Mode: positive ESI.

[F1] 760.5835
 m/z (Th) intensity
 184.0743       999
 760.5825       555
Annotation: Lipid: PC 34:1 (C42H82NO8P, [M+H]+). RT = 14.5 min.
Annotated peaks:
  184.0743 C5H15NO4P+
  760.5825 C42H83NO8P+ (precursor)

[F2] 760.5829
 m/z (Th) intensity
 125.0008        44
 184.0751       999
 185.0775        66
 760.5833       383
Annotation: Lipid: PC 34:1 (C42H82NO8P, [M+H]+). RT = 13.4 min.
Annotated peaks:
  125.0008 C2H6O4P+
  760.5833 C42H83NO8P+ (precursor)

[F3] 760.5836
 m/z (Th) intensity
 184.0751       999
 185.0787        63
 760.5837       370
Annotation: PC 34:1, C42H82NO8P, [M+H]+; phosphatidylcholine by its class-specific fragments. Sum composition; the individual chains are not resolved. RT = 13.4 min

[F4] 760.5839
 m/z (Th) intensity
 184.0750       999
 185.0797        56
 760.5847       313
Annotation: Fragments are those of a phosphatidylcholine. Mass fits PC 34:1, C42H82NO8P, as [M+H]+. RT = 13.6 min

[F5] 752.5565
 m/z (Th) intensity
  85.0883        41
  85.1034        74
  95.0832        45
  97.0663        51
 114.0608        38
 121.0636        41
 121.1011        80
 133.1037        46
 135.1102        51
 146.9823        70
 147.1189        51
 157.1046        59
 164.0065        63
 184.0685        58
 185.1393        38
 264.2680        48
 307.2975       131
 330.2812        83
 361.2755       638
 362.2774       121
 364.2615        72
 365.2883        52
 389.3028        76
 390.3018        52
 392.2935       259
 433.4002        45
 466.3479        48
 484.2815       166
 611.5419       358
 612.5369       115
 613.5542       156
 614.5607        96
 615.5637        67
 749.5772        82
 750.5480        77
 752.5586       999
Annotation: The ion is C43H79NO7P+. Likely class: Glycerophospholipids. RT = 13.4 min.
Annotated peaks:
  85.1034 C6H13+
  97.0663 C6H9O+
  121.0636 C8H9O+
  121.1011 C9H13+
  133.1037 C10H13+
  147.1189 C11H15+
  264.2680 C18H34N+
  330.2812 C22H36NO+
  361.2755 C23H37O3+
  390.3018 C24H40NO3+
  466.3479 C27H49NO3P+
  484.2815 C25H43NO6P+
  611.5419 C41H71O3+ (loss of C2H8NO4P)
  752.5586 C43H79NO7P+ (precursor)

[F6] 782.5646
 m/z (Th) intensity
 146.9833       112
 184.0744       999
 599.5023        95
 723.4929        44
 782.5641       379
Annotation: The ion is C42H82NNaO8P+. Likely class: Glycerophospholipids. RT = 14.6 min.
Annotated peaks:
  723.4929 C39H73NaO8P+ (loss of C3H9N)
  782.5641 C42H82NNaO8P+ (precursor)

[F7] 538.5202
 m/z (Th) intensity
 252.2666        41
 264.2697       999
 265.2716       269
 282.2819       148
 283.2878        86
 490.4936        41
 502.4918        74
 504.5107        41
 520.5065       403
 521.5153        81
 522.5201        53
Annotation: Level 3: Cer 18:1;O2/16:0 | C34H67NO3 | [M+H]+. RT = 13.8 min.
Annotated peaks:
  264.2697 C18H34N+
  282.2819 C18H36NO+
  520.5065 C34H66NO2+ (loss of H2O)

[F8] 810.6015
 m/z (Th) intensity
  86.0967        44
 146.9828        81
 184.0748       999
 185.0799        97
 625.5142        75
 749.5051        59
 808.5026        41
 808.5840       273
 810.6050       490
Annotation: Likely formula C46H84NO8P ([M+H]+, ion C46H85NO8P+). Likely class: Glycerophospholipids. RT = 13.8 min.
Annotated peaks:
  86.0967 C5H12N+
  810.6050 C46H85NO8P+ (precursor)

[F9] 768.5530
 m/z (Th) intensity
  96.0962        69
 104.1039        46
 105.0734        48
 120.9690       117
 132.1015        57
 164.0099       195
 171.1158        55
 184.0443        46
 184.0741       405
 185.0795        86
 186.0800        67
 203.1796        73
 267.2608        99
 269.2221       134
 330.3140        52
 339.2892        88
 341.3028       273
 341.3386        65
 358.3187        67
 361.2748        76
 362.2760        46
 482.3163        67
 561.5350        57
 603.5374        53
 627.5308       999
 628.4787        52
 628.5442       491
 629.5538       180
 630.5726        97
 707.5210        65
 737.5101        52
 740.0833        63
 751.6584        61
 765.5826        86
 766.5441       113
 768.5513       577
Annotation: The ion is C43H79NO8P+. Likely class: Glycerophospholipids. RT = 13.6 min.
Annotated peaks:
  120.9690 C2H2O4P+
  132.1015 C6H14NO2+
  164.0099 C4H7NO4P+
  171.1158 C13H15+
  184.0741 C5H15NO4P+
  203.1796 C15H23+
  339.2892 C21H39O3+
  361.2748 C23H37O3+
  561.5350 C34H74O3P+
  603.5374 C39H71O4+ (loss of C4H8NO4P)
  628.5442 C37H75NO4P+ (loss of C6H4O4)
  629.5538 C41H73O4+ (loss of C2H6NO4P)
  737.5101 C42H74O8P+ (loss of CH5N)
  768.5513 C43H79NO8P+ (precursor)

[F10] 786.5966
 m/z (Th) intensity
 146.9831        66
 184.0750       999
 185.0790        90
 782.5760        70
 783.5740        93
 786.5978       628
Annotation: The ion is C44H85NO8P+. Likely class: Glycerophospholipids. RT = 14.5 min.
Annotated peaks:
  146.9831 C4H4O4P+
  786.5978 C44H85NO8P+ (precursor)

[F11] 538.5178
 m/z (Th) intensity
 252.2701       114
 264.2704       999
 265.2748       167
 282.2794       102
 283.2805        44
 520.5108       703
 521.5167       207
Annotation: Level 3: Cer 18:1;O2/16:0 | C34H67NO3 | [M+H]+. RT = 13.8 min.
Annotated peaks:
  252.2701 C17H34N+
  264.2704 C18H34N+
  282.2794 C18H36NO+
  520.5108 C34H66NO2+ (loss of H2O)

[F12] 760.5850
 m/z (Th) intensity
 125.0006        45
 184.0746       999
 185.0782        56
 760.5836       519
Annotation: Fragments are those of a phosphatidylcholine. Mass fits PC 34:1, C42H82NO8P, as [M+H]+. RT = 14.6 min.
Annotated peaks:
  125.0006 C2H6O4P+
  760.5836 C42H83NO8P+ (precursor)

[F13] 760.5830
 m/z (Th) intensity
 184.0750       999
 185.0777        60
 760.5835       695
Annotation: Likely formula C42H82NO8P ([M+H]+, ion C42H83NO8P+). Likely class: Glycerophospholipids. RT = 13.4 min

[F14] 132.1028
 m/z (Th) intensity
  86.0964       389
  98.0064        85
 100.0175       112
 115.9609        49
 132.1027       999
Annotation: Likely formula C6H13NO2 ([M+H]+, ion C6H14NO2+). Likely class: Carboxylic acids and derivatives. RT = 13.6 min.
Annotated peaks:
  86.0964 C5H12N+ (loss of CH2O2)
  132.1027 C6H14NO2+ (precursor)
Possible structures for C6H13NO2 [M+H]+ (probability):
  Isoleucine, CCC(C)C(N)C(=O)O (30%)
  Leucine, CC(C)CC(N)C(=O)O (6%)
  other (64%)

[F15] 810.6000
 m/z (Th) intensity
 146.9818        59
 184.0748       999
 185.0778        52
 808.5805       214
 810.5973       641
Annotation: Likely formula C46H84NO8P ([M+H]+, ion C46H85NO8P+). Likely class: Glycerophospholipids. RT = 13.7 min

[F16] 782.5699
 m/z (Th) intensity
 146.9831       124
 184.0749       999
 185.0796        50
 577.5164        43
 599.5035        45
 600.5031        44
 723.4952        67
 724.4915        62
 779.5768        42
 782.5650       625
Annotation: The ion is C42H82NNaO8P+. Likely class: Glycerophospholipids. RT = 13.6 min.
Annotated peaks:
  600.5031 C36H67NNaO4+ (loss of C6H15O4P)
  723.4952 C39H73NaO8P+ (loss of C3H9N)
  724.4915 C38H72NNaO8P+ (loss of C4H10)
  782.5650 C42H82NNaO8P+ (precursor)

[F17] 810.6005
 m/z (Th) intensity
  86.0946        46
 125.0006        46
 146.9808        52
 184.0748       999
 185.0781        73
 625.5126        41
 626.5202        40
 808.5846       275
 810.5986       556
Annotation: Likely formula C46H84NO8P ([M+H]+, ion C46H85NO8P+). Likely class: Glycerophospholipids. RT = 13.9 min.
Annotated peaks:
  125.0006 C2H6O4P+
  810.5986 C46H85NO8P+ (precursor)

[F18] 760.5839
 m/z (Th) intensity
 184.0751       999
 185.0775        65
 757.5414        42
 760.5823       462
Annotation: PC 34:1, C42H82NO8P, [M+H]+; phosphatidylcholine by its class-specific fragments. RT = 14.5 min

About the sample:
Organism: Mus musculus
Mass spectrometer: maXis
Preparation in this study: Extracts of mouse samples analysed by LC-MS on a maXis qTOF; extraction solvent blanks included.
Sample metadata: genotype: Cd8a knockout; model: MUP-uPA
Data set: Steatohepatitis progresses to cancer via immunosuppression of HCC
